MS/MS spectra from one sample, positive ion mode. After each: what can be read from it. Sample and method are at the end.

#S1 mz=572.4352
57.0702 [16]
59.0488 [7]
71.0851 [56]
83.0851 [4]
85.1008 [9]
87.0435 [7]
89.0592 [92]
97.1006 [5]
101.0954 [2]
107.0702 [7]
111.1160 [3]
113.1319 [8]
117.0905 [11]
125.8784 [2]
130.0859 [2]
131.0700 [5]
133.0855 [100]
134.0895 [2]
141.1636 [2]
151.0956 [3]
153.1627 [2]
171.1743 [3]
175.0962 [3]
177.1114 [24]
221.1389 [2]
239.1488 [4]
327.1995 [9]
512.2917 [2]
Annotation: Level 3: related to the [M+NH4]+ ion of Polidocanol, CCCCCCCCCCCCOCCOCCOCCOCCOCCOCCOCCOCCOCCO, with -C2H4 (-28.0313 Da). So [M+NH4]+ of C28H58O10. Most simply C2H4 fewer (chain two carbons shorter), position undetermined. The link is tentative. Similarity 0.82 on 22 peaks. Eluted at 9.4 min.

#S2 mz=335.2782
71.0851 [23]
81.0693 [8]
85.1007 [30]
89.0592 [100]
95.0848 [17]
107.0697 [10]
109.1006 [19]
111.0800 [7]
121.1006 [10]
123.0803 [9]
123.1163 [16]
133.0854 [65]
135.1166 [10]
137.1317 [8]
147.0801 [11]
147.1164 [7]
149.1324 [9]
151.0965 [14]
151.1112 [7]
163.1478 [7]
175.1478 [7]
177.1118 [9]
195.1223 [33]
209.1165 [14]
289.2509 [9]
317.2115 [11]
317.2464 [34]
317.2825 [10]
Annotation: Ion C18H39O5+, likely [M+H]+ of C18H38O5; structure open. Likely class: Organooxygen compounds. Estimated probability 0.91. Eluted at 9.5 min.
Possible structures for C18H38O5 [M+H]+ (probability): 0.30 2-[2-[2-(2-decoxyethoxy)ethoxy]ethoxy]ethanol, CCCCCCCCCCOCCOCCOCCOCCO; 0.07 2-[2-[2-[2-(3-methylnonoxy)ethoxy]ethoxy]ethoxy]ethanol, CCCCCCC(C)CCOCCOCCOCCOCCO; 0.06 2-[2-[2-[2-(8-methylnonoxy)ethoxy]ethoxy]ethoxy]ethanol, CC(C)CCCCCCCOCCOCCOCCOCCO; 0.03 2-[2-[2-[2-(7-methylnonoxy)ethoxy]ethoxy]ethoxy]ethanol, CCC(C)CCCCCCOCCOCCOCCOCCO; 0.54 not listed

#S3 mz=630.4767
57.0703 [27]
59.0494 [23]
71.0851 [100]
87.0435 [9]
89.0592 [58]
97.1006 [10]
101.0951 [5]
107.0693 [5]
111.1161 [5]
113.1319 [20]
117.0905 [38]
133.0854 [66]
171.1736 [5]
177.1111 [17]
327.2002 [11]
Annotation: Ion C31H68NO11+, likely [M+NH4]+ of C31H64O11; structure open. Likely class: Organooxygen compounds. Estimated probability 0.95. Eluted at 9.7 min.
Possible structures for C31H64O11 [M+NH4]+ (probability): 0.15 CCCCCCCCOCC(C)OCC(C)OCC(C)OCCOCCOCCOCCOCCOCCOCCO (in silico); 0.03 CCCCCCCCCCCOCCOCCOCCOCCOCCOCCOCCOCCOCCOCCO; 0.82 not listed

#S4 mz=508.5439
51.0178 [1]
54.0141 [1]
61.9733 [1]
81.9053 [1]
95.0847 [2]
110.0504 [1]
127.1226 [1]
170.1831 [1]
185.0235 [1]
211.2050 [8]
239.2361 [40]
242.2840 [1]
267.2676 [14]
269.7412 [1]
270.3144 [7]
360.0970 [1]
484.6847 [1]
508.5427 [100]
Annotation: Tentative composition C34H70NO+. Estimated probability 0.88. Eluted at 12.6 min.
Possible structures for C34H69NO [M+H]+ (probability): 0.07 N-hexadecyloctadecanamide, CCCCCCCCCCCCCCCCCC(=O)NCCCCCCCCCCCCCCCC; 0.06 N-octadecylhexadecanamide, CCCCCCCCCCCCCCCCCCNC(=O)CCCCCCCCCCCCCCC; 0.87 not listed

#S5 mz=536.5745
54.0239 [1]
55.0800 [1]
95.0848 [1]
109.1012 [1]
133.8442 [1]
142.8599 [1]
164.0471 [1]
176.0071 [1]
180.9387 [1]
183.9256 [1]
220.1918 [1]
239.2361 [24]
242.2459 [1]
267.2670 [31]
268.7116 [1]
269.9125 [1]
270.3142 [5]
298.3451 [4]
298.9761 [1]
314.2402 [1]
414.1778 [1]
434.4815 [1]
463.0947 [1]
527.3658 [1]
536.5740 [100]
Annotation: Composition C36H74NO+; not identified further. Estimated probability 0.99. Eluted at 13.6 min.
Possible structures for C36H74NO [M]+ (probability): 0.08 CCCCCCCCCCCCCCCC[N+](C)(C)CCCCC(=O)CCCCCCCCCCCCC (in silico); 0.03 CCCCCCCCCCCCCCCC[N+](C)(C)CCC(=O)CCCCCCCCCCCCCCC (in silico); 0.89 not listed

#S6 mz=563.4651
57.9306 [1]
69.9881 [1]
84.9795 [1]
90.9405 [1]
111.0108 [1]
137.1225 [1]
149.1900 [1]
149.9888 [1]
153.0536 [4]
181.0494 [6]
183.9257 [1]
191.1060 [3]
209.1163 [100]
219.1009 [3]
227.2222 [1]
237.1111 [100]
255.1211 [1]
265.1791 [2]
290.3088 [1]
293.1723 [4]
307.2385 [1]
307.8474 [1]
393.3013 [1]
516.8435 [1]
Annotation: Composition C35H63O5+; not identified further. Estimated probability 0.98. Eluted at 13.8 min.

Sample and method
Source given for the study: environmental samples
Acquired on: LTQ Orbitrap Elite
Latitude and longitude as deposited: 32.63 N, 117.14 W
Material: aerosol
Method: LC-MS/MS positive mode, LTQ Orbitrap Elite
Setting: coastal air
Study: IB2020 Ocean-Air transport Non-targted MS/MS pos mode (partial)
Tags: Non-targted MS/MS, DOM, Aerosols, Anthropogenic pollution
